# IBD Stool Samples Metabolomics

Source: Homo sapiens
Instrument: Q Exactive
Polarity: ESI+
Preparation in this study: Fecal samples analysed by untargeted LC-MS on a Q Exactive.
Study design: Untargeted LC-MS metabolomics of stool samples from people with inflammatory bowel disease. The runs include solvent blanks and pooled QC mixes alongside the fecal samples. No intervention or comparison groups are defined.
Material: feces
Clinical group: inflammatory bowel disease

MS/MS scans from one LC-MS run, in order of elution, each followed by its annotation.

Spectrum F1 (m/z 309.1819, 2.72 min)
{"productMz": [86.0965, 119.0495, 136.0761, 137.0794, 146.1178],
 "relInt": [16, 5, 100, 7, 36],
 "assignment": ["C5H12N+", "C8H7O+", "C8H10NO+", "", "C7H16NO2+"]}
Annotation: Ion C16H25N2O4+, likely [M+H]+ of C16H24N2O4; structure open. Likely class: Carboxylic acids and derivatives. (p = 0.96).
Candidates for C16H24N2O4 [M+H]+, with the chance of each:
- 0.21 COC(=O)C(CC(C)C)NC(=O)C(N)Cc1ccc(O)cc1 (in silico)
- 0.79 not listed

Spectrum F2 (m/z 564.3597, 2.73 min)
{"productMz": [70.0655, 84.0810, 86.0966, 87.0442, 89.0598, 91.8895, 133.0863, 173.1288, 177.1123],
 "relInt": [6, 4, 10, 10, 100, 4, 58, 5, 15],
 "assignment": ["", "", "", "C4H7O2+", "C4H9O2+", "", "C6H13O3+", "", "C8H17O4+"]}
Annotation: The ion is C24H54NO13+. Likely class: Organooxygen compounds. (p = 1.00)

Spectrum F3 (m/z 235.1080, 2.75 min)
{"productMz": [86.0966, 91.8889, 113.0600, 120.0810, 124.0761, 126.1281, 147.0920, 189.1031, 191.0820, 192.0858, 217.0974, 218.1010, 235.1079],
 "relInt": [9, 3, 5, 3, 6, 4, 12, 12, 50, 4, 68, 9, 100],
 "assignment": ["", "", "C6H9O2+", "C8H10N+", "C7H10NO+", "", "C9H11N2+ (C3H4O3 lost)", "C11H13N2O+ (CH2O2 lost)", "C10H11N2O2+ (C2H4O lost)", "", "C12H13N2O2+ (H2O lost)", "", "precursor"]}
Annotation: The ion is C12H15N2O3+. (p = 1.00)

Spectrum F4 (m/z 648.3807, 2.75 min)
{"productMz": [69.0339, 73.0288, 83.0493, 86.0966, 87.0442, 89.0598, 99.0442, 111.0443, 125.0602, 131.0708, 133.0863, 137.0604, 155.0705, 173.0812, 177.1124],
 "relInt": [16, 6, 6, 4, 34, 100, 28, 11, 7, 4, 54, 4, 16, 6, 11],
 "assignment": ["C4H5O+", "C3H5O2+", "C5H7O+", "", "C4H7O2+", "C4H9O2+", "C5H7O2+", "C6H7O2+", "C7H9O2+", "C6H11O3+", "C6H13O3+", "C8H9O2+", "C8H11O3+", "C8H13O4+", "C8H17O4+"]}
Annotation: Ion C28H58NO15+, likely [M+NH4]+ of C28H54O15; structure open. (p = 0.94).
Candidates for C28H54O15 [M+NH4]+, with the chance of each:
- 0.14 OCCOCCOCCOCCOCCOCCOC1COC2C(OCCOCCOCCOCCOCCO)COC12 (in silico)
- 0.86 not listed

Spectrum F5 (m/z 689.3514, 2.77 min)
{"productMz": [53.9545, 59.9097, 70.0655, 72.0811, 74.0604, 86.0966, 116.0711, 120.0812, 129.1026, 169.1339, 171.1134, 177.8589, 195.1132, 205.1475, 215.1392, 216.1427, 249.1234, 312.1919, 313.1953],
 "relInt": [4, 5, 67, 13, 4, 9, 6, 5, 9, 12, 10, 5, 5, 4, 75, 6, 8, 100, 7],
 "assignment": ["", "", "C4H8N+", "C4H10N+", "C3H8NO+", "C5H12N+", "C5H10NO2+", "C8H10N+", "C6H13N2O+", "C9H17N2O+", "C8H15N2O2+", "", "C10H15N2O2+", "", "C10H19N2O3+", "", "C13H17N2O3+", "C15H26N3O4+", ""]}
Annotation: The ion is C33H49N6O10+. Likely class: Polypeptides. (p = 0.99)

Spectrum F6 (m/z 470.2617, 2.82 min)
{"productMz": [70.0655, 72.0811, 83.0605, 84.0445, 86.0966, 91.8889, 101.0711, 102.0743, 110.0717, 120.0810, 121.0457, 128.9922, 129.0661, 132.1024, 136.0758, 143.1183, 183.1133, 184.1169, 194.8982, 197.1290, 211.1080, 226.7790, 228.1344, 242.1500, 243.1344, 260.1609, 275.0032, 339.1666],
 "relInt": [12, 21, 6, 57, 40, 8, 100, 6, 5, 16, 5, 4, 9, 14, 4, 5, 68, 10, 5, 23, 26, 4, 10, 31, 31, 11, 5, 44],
 "assignment": ["C4H8N+", "C4H10N+", "C4H7N2+", "C4H6NO+", "C5H12N+", "", "C4H9N2O+", "", "C5H8N3+", "C8H10N+", "", "", "C5H9N2O2+", "C6H14NO2+", "C8H10NO+", "C7H15N2O+", "C9H15N2O2+", "", "", "C10H17N2O2+", "C10H15N2O3+", "", "C10H18N3O3+", "C11H20N3O3+", "C11H19N2O4+", "C11H22N3O4+", "", "C15H23N4O5+"]}
Annotation: Ion C21H36N5O7+, likely [M+H]+ of C21H35N5O7; structure open. Likely class: Polypeptides. (p = 0.95)

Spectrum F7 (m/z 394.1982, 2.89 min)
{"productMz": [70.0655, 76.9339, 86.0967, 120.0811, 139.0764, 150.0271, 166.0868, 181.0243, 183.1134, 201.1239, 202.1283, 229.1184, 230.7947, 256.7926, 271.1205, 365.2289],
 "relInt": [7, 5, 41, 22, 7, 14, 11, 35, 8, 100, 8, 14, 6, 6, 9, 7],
 "assignment": ["C4H8N+", "", "C5H12N+", "C8H10N+", "C8H11O2+", "", "C9H12NO2+", "C7H5N2O4+", "C9H15N2O2+", "C9H17N2O3+", "", "C10H17N2O4+", "", "", "", ""]}
Annotation: Ion C19H28N3O6+, likely [M+H]+ of C19H27N3O6; structure open. Likely class: Polypeptides. (p = 0.95).
Candidates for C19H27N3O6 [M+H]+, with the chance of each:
- 0.52 Asp-Ile-Phe, CCC(C)C(NC(=O)C(N)CC(=O)O)C(=O)NC(Cc1ccccc1)C(=O)O
- 0.07 Asp-Leu-Phe, CC(C)CC(NC(=O)C(N)CC(=O)O)C(=O)NC(Cc1ccccc1)C(=O)O
- 0.41 not listed

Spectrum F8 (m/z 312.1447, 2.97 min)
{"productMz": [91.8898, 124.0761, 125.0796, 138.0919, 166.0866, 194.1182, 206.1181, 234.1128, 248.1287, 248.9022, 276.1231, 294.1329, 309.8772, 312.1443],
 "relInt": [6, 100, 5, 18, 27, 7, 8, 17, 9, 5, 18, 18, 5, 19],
 "assignment": ["", "C7H10NO+", "", "C8H12NO+", "C9H12NO2+", "C11H16NO2+", "C12H16NO2+", "C13H16NO3+ (C2H6O3 lost)", "C14H18NO3+ (CH2O2 + H2O lost)", "", "C15H18NO4+ (2 H2O lost)", "", "", "precursor"]}
Annotation: Ion C15H22NO6+, likely [M+H]+ of C15H21NO6; structure open. (p = 0.75)

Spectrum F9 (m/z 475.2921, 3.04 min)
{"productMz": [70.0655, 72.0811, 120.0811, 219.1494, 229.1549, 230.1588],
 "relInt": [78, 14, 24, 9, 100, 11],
 "assignment": ["C4H8N+", "C4H10N+", "C8H10N+", "C13H19N2O+", "C11H21N2O3+", ""]}
Annotation: The ion is C25H39N4O5+. (p = 1.00)

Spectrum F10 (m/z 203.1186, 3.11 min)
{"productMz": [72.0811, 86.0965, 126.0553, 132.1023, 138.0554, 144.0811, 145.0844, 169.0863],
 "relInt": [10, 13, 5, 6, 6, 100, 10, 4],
 "assignment": ["C4H10N+", "", "", "", "", "C10H10N+ (C2H5NO lost)", "", ""]}
Annotation: Ion C12H15N2O+, likely [M+H]+ of C12H14N2O; structure open. Likely class: Indoles and derivatives. (p = 0.92).
Candidates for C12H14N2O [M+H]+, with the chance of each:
- 0.19 N-Acetyltryptamine, CC(=O)NCCc1c[nH]c2ccccc12
- 0.81 not listed

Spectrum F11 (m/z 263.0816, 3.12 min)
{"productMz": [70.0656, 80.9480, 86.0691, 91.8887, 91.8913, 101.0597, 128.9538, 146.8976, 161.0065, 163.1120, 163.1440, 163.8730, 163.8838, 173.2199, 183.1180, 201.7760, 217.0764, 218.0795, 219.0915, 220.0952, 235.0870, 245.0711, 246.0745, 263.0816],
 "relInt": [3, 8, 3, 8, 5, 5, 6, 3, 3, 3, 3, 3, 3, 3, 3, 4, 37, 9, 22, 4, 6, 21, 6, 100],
 "assignment": ["", "", "", "", "", "", "", "", "", "", "", "", "", "", "", "", "C15H9N2+ (CH2O2 lost)", "", "C15H11N2+ (CO2 lost)", "", "C15H11N2O+ (CO lost)", "C16H9N2O+ (H2O lost)", "", "precursor"]}
Annotation: Ion C16H11N2O2+, likely [M+H]+ of C16H10N2O2; structure open. (p = 0.96)

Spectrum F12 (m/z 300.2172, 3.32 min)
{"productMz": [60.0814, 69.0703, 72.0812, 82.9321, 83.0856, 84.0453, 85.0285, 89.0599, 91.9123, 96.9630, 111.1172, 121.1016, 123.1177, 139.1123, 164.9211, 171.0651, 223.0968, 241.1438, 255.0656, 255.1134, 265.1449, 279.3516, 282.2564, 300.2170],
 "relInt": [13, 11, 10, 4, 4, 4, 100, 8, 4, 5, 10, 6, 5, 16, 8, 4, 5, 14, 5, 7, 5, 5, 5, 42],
 "assignment": ["C3H10N+", "C5H9+", "C4H10N+", "", "C6H11+", "C4H6NO+", "C4H5O2+", "", "", "", "C8H15+", "C9H13+", "C9H15+", "C9H15O+", "", "C8H11O4+", "", "C13H21O4+ (C3H9N lost)", "", "", "", "", "", "precursor"]}
Annotation: [M+H]+ of CAR 9:1, C16H29NO4 (rule-based lipid annotation).
